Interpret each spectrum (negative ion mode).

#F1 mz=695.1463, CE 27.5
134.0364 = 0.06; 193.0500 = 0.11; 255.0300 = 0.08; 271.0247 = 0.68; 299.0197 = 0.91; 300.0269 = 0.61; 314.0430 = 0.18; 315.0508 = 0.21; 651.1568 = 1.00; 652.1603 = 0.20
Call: Likely formula C30H32O19 ([M-H]-, ion C30H31O19-). Class: Flavonoids.
Ranked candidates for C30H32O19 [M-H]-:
- Quercetin 3-(6''-malonylneohesperidoside), CC1OC(OC2C(Oc3c(-c4ccc(O)c(O)c4)oc4cc(O)cc(O)c4c3=O)OC(COC(=O)CC(=O)O)C(O)C2O)C(O)C(O)C1O: 0.49
- other: 0.51
Peak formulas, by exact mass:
- m/z 193.0500 C10H9O4-
- m/z 300.0269 C15H8O7-•
- m/z 314.0430 C16H10O7-•
- m/z 315.0508 C16H11O7-
- m/z 651.1568 C29H31O17- (loss of CO2)

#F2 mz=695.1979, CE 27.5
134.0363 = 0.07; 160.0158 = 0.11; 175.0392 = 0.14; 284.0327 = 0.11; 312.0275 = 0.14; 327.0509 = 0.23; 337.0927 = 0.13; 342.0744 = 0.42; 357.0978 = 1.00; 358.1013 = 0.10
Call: Likely formula C35H36O15 ([M-H]-, ion C35H35O15-).
Ranked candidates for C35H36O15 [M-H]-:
- COc1cc(C=CC(=O)OCC2OC(Oc3cc4oc(-c5ccc(OC)c(OC)c5)cc(=O)c4c(OC)c3OC)C(O)C(O)C2O)ccc1O (in silico): 0.04
- COc1cc2oc(-c3cc(OC)c(OC)c(OC)c3)c(OC3OC(COC(=O)C=Cc4ccc(O)c(OC)c4)C(O)C(O)C3O)cc-2c(=O)c1 (in silico): 0.04
- COc1cc(C=CC(=O)OCC2OC(Oc3cc4occ(-c5ccc(OC)c(OC)c5)c(=O)c4c(OC)c3OC)C(O)C(O)C2O)ccc1O (in silico): 0.03
- other: 0.89
Peak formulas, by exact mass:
- m/z 175.0392 C10H7O3-
- m/z 284.0327 C15H8O6-•
- m/z 327.0509 C17H11O7-
- m/z 337.0927 C16H17O8-
- m/z 342.0744 C18H14O7-•
- m/z 357.0978 C19H17O7-

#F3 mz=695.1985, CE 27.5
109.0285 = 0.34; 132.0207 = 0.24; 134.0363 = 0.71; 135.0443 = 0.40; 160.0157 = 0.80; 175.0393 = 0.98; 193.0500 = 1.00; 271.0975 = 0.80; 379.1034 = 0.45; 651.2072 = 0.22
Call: Likely formula C35H36O15 ([M-H]-, ion C35H35O15-).
Peak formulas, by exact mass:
- m/z 134.0363 C8H6O2-•
- m/z 135.0443 C8H7O2-
- m/z 175.0393 C10H7O3-
- m/z 193.0500 C10H9O4-
- m/z 271.0975 C16H15O4-
- m/z 379.1034 C18H19O9-
- m/z 651.2072 C34H35O13- (loss of CO2)

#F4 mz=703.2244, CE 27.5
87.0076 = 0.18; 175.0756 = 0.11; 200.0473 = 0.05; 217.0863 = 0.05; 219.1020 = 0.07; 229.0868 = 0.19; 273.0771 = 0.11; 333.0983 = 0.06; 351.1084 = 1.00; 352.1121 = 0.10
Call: Ion formula C34H39O16-; adduct and structure open.
Peak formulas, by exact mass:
- m/z 175.0756 C11H11O2-
- m/z 217.0863 C13H13O3-
- m/z 219.1020 C13H15O3-
- m/z 229.0868 C14H13O3-
- m/z 273.0771 C15H13O5-
- m/z 333.0983 C17H17O7-
- m/z 351.1084 C17H19O8-

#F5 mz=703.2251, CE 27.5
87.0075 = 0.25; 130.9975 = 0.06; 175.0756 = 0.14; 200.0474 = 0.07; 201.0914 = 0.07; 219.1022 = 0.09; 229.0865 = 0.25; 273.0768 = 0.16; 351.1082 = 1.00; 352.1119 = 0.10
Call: Ion formula C34H39O16-; adduct and structure open.
Peak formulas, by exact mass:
- m/z 175.0756 C11H11O2-
- m/z 201.0914 C13H13O2-
- m/z 219.1022 C13H15O3-
- m/z 229.0865 C14H13O3-
- m/z 273.0768 C15H13O5-
- m/z 351.1082 C17H19O8-

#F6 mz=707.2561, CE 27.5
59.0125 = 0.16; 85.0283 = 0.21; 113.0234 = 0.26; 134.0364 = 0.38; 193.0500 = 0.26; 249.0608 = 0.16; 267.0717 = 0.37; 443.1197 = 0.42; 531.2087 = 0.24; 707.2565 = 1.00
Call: Likely formula C34H44O16 ([M-H]-, ion C34H43O16-).
Peak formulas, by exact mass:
- m/z 134.0364 C8H6O2-•
- m/z 193.0500 C10H9O4-
- m/z 249.0608 C9H13O8-
- m/z 267.0717 C9H15O9-
- m/z 443.1197 C19H23O12-
- m/z 531.2087 C24H35O13- (loss of C10H8O3)
- m/z 707.2565 precursor

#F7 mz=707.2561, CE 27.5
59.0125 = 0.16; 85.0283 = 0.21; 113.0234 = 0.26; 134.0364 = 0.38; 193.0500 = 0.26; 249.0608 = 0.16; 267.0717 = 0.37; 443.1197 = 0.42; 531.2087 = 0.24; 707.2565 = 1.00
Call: Likely formula C34H44O16 ([M-H]-, ion C34H43O16-).
Peak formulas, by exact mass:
- m/z 134.0364 C8H6O2-•
- m/z 193.0500 C10H9O4-
- m/z 249.0608 C9H13O8-
- m/z 267.0717 C9H15O9-
- m/z 443.1197 C19H23O12-
- m/z 531.2087 C24H35O13- (loss of C10H8O3)
- m/z 707.2565 precursor

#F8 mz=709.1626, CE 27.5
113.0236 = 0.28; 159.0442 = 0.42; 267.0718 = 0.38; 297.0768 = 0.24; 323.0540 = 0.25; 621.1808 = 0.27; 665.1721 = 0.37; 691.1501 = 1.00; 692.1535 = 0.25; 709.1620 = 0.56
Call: Ion formula C31H33O19-; adduct and structure open.
Peak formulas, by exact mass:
- m/z 113.0236 C5H5O3-
- m/z 159.0442 C10H7O2-
- m/z 267.0718 C9H15O9-
- m/z 297.0768 C17H13O5-
- m/z 621.1808 C29H33O15- (loss of C2O4)
- m/z 665.1721 C30H33O17- (loss of CO2)
- m/z 691.1501 C31H31O18- (loss of H2O)
- m/z 709.1620 precursor

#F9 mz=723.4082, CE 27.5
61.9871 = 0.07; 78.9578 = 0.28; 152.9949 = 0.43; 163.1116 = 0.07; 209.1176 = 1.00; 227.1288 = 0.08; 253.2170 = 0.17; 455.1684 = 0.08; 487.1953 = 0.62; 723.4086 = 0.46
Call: Likely formula C35H65O13P ([M-H]-, ion C35H64O13P-).
Peak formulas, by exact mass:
- m/z 152.9949 C3H6O5P-
- m/z 209.1176 C12H17O3-
- m/z 227.1288 C12H19O4-
- m/z 253.2170 C16H29O2-
- m/z 455.1684 C18H32O11P-
- m/z 487.1953 C19H36O12P-
- m/z 723.4086 precursor

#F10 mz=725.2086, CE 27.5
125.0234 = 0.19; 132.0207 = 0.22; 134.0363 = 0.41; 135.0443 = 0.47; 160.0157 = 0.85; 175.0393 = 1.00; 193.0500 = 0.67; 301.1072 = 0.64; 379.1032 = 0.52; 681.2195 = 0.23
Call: Likely formula C36H38O16 ([M-H]-, ion C36H37O16-).
Peak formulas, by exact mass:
- m/z 134.0363 C8H6O2-•
- m/z 135.0443 C8H7O2-
- m/z 175.0393 C10H7O3-
- m/z 193.0500 C10H9O4-
- m/z 301.1072 C17H17O5-
- m/z 379.1032 C18H19O9-
- m/z 681.2195 C35H37O14- (loss of CO2)

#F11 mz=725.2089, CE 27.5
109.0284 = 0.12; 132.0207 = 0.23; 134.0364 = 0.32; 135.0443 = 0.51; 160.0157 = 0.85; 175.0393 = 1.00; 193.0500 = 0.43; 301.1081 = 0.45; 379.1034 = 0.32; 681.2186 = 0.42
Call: Likely formula C36H38O16 ([M-H]-, ion C36H37O16-).
Peak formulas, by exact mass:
- m/z 134.0364 C8H6O2-•
- m/z 135.0443 C8H7O2-
- m/z 175.0393 C10H7O3-
- m/z 193.0500 C10H9O4-
- m/z 301.1081 C17H17O5-
- m/z 379.1034 C18H19O9-
- m/z 681.2186 C35H37O14- (loss of CO2)

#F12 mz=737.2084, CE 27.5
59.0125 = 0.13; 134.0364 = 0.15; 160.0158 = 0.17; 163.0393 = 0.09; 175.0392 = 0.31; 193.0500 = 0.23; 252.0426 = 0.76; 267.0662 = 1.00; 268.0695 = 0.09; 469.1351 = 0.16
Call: Likely formula C37H38O16 ([M-H]-, ion C37H37O16-).
Peak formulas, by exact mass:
- m/z 134.0364 C8H6O2-•
- m/z 163.0393 C9H7O3-
- m/z 175.0392 C10H7O3-
- m/z 193.0500 C10H9O4-
- m/z 252.0426 C15H8O4-•
- m/z 267.0662 C16H11O4-
- m/z 469.1351 C21H25O12-
